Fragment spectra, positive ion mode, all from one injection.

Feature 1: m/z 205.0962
strong (>30%): 118.064 [C8H8N+ from *c1c[nH]c2ccccc12] 143.072 [C10H9N+•] 144.080 [C10H10N+ (CH3NO2 lost)] 146.060 [C9H8NO+ (C2H5NO lost)]
medium (5-30%): 115.053 [C9H7+ (C2H6N2O2 lost)] 117.058 [C8H7N+•] 119.067 130.065 [C9H8N+ indolylmethyl (quinolinium)] 132.080 [C9H10N+ from *Cc1c[nH]c2ccccc12] 142.065 [C10H8N+ (CH5NO2 lost)] 147.063 159.091 [C10H11N2+ tryptophan immonium] 170.059 [C11H8NO+ (H2O + NH3 lost)] 188.070 [C11H10NO2+ (NH3 lost)]
weak (<5%): 91.052 116.060 145.082
Interpretation: [M+H]+, C11H12N2O2, NC(Cc1c[nH]c2ccccc12)C(=O)O, Tryptophan [level 2]. Belongs to Organoheterocyclic compounds > Indoles and derivatives. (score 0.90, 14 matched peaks). Observed at 0.7 min.

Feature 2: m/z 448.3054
strong (>30%): 133.100 [C10H13+] 158.082 [C7H12NO3+] 159.117 [C12H15+] 199.149 [C15H19+] 209.132 [C16H17+] 211.150 213.164 [C16H21+] 227.143 [C16H19O+] 229.156 319.242 [C24H31+ (C2H11NO5 lost)] 337.252 [C24H33O+ (C2H9NO4 lost)] 412.282 [C26H38NO3+ (2 H2O lost)] 413.288
medium (5-30%): 105.070 [C8H9+] 157.101 [C12H13+] 171.116 [C13H15+] 173.131 [C13H17+] 183.113 227.181 [C17H23+] 293.225 295.204 338.256
Interpretation: The ion is C26H42NO5+. Class: Steroids and steroid derivatives. (p = 1.00). Observed at 6.2 min.

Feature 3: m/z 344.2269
strong (>30%): 133.086 [C6H13O3+ from *CCOCCOCCO] 177.112 [C8H17O4+ from *CCOCCOCCOCCO]
medium (5-30%): 129.102 134.086 142.085 161.063 183.078 195.122 [C8H19O5+ from *OCCOCCOCCOCCO] 283.176 [C12H27O7+ from *OCCOCCOCCOCCOCCOCCO] 327.199 [C14H31O8+ (NH3 lost)]
weak (<5%): 328.203
Interpretation: Best structure, with high confidence: heptaethylene glycol, OCCOCCOCCOCCOCCOCCOCCO (C14H30O8, [M+NH4]+). Class: Organooxygen compounds. (p = 0.92). Observed at 2.7 min.
Structure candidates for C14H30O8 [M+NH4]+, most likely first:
- heptaethylene glycol, OCCOCCOCCOCCOCCOCCOCCO: 92%
- not listed: 8%

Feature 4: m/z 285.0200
strong (>30%): 108.044 [C6H6NO+ (C4H4ClN3OS lost)] 156.011 [C6H6NO2S+ (C4H4ClN3 lost)]
medium (5-30%): 92.049 [C6H6N+ (C4H4ClN3O2S lost)] 109.047 130.016 [C4H5ClN3+ (C6H5NO2S lost)] 132.013 157.013 158.007
Interpretation: Tentative: Sulfachloropyridazine (C10H9ClN4O2S, [M+H]+), Nc1ccc(S(=O)(=O)Nc2ccc(Cl)nn2)cc1, or a close isomer. Could also be Sulfaclozine (Nc1ccc(S(=O)(=O)Nc2cncc(Cl)n2)cc1). Class: Benzenoids / Benzene and substituted derivatives. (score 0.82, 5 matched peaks). Observed at 3.4 min.

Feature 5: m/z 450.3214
strong (>30%): 201.163 [C15H21+] 215.179 [C16H23+] 321.257 [C24H33+ (C2H11NO5 lost)] 339.268 [C24H35O+ (C2H9NO4 lost)] 414.300 [C26H40NO3+ (2 H2O lost)]
medium (5-30%): 121.101 [C9H13+] 133.101 [C10H13+] 135.117 [C10H15+] 147.116 [C11H15+] 149.132 [C11H17+] 158.081 [C7H12NO3+] 159.116 [C12H15+] 161.132 [C12H17+] 175.147 [C13H19+] 177.127 [C12H17O+] 187.148 [C14H19+] 189.163 [C14H21+] 213.163 [C16H21+] 254.203 [C19H26+•] 322.260 340.271 415.303
Interpretation: The ion is C26H44NO5+. Class: Steroids and steroid derivatives. May be an in-source fragment. (p = 1.00). Observed at 7.0 min.

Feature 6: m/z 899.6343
strong (>30%): 414.299 [C26H40NO3+]
medium (5-30%): 129.102 [C6H13N2O+] 339.268 [C24H35O+] 415.302 432.309 [C26H42NO4+] 433.314 450.317
weak (<5%): 159.092 [C10H11N2+] 321.256 [C24H33+] 416.306
Interpretation: The ion is C52H87N2O10+. Class: Steroids and steroid derivatives. (p = 1.00). Observed at 7.1 min.
Structure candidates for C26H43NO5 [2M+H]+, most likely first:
- Glycoursodeoxycholic acid, CC(CCC(=O)NCC(=O)O)C1CCC2C3C(O)CC4CC(O)CCC4(C)C3CCC12C: 30%
- glycodeoxycholic acid, CC(CCC(=O)NCC(=O)O)C1CCC2C3CCC4CC(O)CCC4(C)C3CC(O)C12C: 6%
- Glycohyodeoxycholic acid, CC(CCC(=O)NCC(=O)O)C1CCC2C3CC(O)C4CC(O)CCC4(C)C3CCC12C: 5%
- not listed: 59%

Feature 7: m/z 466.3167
strong (>30%): 209.132 [C16H17+] 227.143 [C16H19O+] 319.241 [C24H31+ (C2H13NO6 lost)] 337.253 [C24H33O+ (C2H11NO5 lost)] 412.284 [C26H38NO3+ (3 H2O lost)]
medium (5-30%): 145.101 [C11H13+] 158.081 [C7H12NO3+ from *C(C)CCC(=O)NCC(=O)O] 159.117 [C12H15+] 171.116 [C13H15+] 185.132 [C14H17+] 199.148 [C15H19+] 211.147 [C16H19+] 213.163 [C16H21+] 223.147 [C17H19+] 225.163 [C17H21+] 227.178 [C17H23+] 229.158 [C16H21O+] 241.194 [C18H25+] 295.241 320.244 338.256 413.287
Interpretation: Putatively glycocholic acid (C26H43NO6, [M+H]+): C1(O)CC2C(C(O)CC3CC(O)CCC32C)C2CCC(C(C)CCC(=O)NCC(=O)O)C12C. Belongs to Lipids and lipid-like molecules > Steroids and steroid derivatives. Observed at 6.2 min.

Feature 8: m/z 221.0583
strong (>30%): 108.067 [C6H8N2+•] 120.079 [C8H10N+ (C2ClN3 lost)] 185.081 [C10H9N4+ (HCl lost)] 186.089 [C10H10N4+•]
medium (5-30%): 107.060 [C6H7N2+ (C4H3ClN2 lost)] 109.069 146.071 [C8H8N3+ (C2H2ClN lost)] 149.022 158.072 [C9H8N3+ (CH2ClN lost)] 159.077 [C9H9N3+•] 160.082 170.066 184.072 187.093 221.057 [precursor]
weak (<5%): 97.970 118.052 118.939 121.091 140.039 186.121 211.939
Interpretation: Ion formula probably C10H10ClN4+. (p = 0.74). Observed at 0.7 min.

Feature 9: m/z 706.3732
strong (>30%): 129.102 [C6H13N2O+] 155.081 [C7H11N2O2+] 169.133 [C9H17N2O+] 197.129 226.117 230.148 [C10H20N3O3+] 329.217 [C15H29N4O4+]
medium (5-30%): 120.080 [C8H10N+] 167.081 169.098 [C5H14FN2O3+] 171.111 173.127 199.107 [C9H15N2O3+] 212.102 212.139 227.102 [C10H15N2O4+] 240.132 [C11H18N3O3+] 268.129 [C12H18N3O4+] 311.206 370.701 371.200 643.336
Interpretation: C42H49FN5O4+ fits the precursor and fragments; [M+H]+ of C42H48FN5O4. Structure not assigned. Observed at 3.9 min.

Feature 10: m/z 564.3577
strong (>30%): 133.086 [C6H13O3+] 177.111 [C8H17O4+]
medium (5-30%): 110.070 113.072 120.081 129.100 131.068 134.088 136.075 159.090 166.086 [C9H12NO2+] 178.115 185.091 189.126 [C13H17O+] 221.137 [C10H21O5+] 231.122 [C11H19O5+] 253.091 [C9H17O8+] 265.161 318.139 [C10H24NO10+] 403.194 547.330 [C24H51O13+ (NH3 lost)] 564.353 [precursor]
Interpretation: The ion is C24H54NO13+. Class: Organooxygen compounds. (p = 0.98). Observed at 3.8 min.

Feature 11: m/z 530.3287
strong (>30%): 271.177 [C12H23N4O3+] 417.245 [C17H33N6O6+ (C6H11NO lost)] 530.327 [precursor]
medium (5-30%): 115.086 [C5H11N2O+] 158.091 [C6H12N3O2+] 175.119 [C6H15N4O2+] 197.129 [C10H17N2O2+] 198.128 [C14H16N+] 225.122 [C11H17N2O3+] 253.166 [C12H21N4O2+] 272.178 288.202 [C12H26N5O3+] 399.234 418.246 419.243 512.320 [C23H42N7O6+ (H2O lost)]
weak (<5%): 112.086 [C5H10N3+] 130.050 [C5H8NO3+] 173.127 [C8H17N2O2+] 201.122 [C9H17N2O3+] 228.169 [C11H22N3O2+] 340.194 [C10H26N7O6+ (C13H18O lost)]
Interpretation: Likely formula C23H43N7O7 ([M+H]+, ion C23H44N7O7+). (p = 0.90). Observed at 4.2 min.

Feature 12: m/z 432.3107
strong (>30%): 107.086 [C8H11+] 133.101 [C10H13+] 147.117 [C11H15+] 149.132 [C11H17+] 158.080 [C7H12NO3+] 161.132 [C12H17+] 175.147 [C13H19+] 177.127 [C12H17O+] 201.163 [C15H21+] 213.165 [C16H21+] 215.179 [C16H23+] 254.204 321.258 [C24H33+ (C2H9NO4 lost)] 339.267 [C24H35O+ (C2H7NO3 lost)] 414.300 [C26H40NO3+ (H2O lost)]
medium (5-30%): 105.069 [C8H9+] 121.102 [C9H13+] 135.116 [C10H15+] 173.133 [C13H17+] 189.163 [C14H21+] 199.149 [C15H19+] 340.271
Interpretation: The ion is C26H42NO4+. Class: Steroids and steroid derivatives. May be an in-source fragment. (p = 1.00). Observed at 7.0 min.

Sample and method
Organism or sample type: Homo sapiens
MS platform: maXis
Material: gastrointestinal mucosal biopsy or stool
Method: aqueous extract, maXis
Data set: Human dataset
Keywords: Human, Gastrointestinal tract
Repository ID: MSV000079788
